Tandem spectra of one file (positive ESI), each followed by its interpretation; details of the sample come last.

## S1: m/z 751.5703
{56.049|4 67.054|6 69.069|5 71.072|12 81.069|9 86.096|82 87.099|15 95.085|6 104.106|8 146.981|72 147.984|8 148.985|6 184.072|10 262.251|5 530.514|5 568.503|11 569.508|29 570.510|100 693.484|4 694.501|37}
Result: C41H81N2NaO6P+; most likely C41H81N2O6P as [M+Na]+. No structure assigned. Likely class: Sphingolipids. RT 17.5 min.
Peak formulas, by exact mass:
  262.251 C18H32N+
  146.981 C2H5NaO4P+
  104.106 C5H14NO+
  95.085 C7H11+
  86.096 C5H12N+
  81.069 C6H9+
  69.069 C5H9+
  67.054 C5H7+
  56.049 C3H6N+

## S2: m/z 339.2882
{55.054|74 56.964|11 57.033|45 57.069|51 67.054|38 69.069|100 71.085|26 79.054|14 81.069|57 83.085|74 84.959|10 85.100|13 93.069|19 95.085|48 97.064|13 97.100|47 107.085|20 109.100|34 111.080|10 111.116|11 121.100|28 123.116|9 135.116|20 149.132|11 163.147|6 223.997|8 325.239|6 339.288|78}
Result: Ion formula C21H39O3+; adduct and structure open. Likely class: Glycerolipids. RT 17.5 min.
Peak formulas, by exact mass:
  339.288 C21H39O3+ (precursor)
  163.147 C12H19+
  149.132 C11H17+
  135.116 C10H15+
  123.116 C9H15+
  121.100 C9H13+
  111.116 C8H15+
  111.080 C7H11O+
  109.100 C8H13+
  107.085 C8H11+
  97.100 C7H13+
  97.064 C6H9O+
  95.085 C7H11+
  93.069 C7H9+
  85.100 C6H13+
  83.085 C6H11+
  81.069 C6H9+
  79.054 C6H7+
  71.085 C5H11+
  69.069 C5H9+
  67.054 C5H7+
  57.069 C4H9+
  57.033 C3H5O+
  55.054 C4H7+

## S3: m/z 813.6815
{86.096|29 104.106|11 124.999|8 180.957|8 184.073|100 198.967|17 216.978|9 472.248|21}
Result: sphingomyelin; SM 42:2;O2; C47H93N2O6P; [M+H]+. RT 17.5 min.
Peak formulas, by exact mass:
  184.073 C5H15NO4P+
  124.999 C2H6O4P+
  104.106 C5H14NO+
  86.096 C5H12N+

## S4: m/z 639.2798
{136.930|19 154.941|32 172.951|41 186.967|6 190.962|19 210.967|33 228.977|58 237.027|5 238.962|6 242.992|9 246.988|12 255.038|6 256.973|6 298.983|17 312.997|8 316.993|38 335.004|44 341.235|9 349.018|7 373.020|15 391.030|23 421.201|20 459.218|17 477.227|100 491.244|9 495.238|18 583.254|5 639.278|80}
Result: Unknown. RT 17.5 min.

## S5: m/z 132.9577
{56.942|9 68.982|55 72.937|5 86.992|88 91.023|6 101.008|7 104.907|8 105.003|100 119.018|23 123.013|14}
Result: Unassigned. RT 17.5 min.

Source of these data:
Sample origin: Homo sapiens
Instrument: Orbitrap Fusion Lumos
Study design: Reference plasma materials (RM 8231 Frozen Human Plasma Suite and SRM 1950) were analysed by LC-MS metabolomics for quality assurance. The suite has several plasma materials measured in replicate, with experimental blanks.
Method: C18 HSS T3, positive mode
Extract: cold ethanol protein precipitation
Group: suite 1 material C
Material: plasma (NIST RM 8231 suite)
Study: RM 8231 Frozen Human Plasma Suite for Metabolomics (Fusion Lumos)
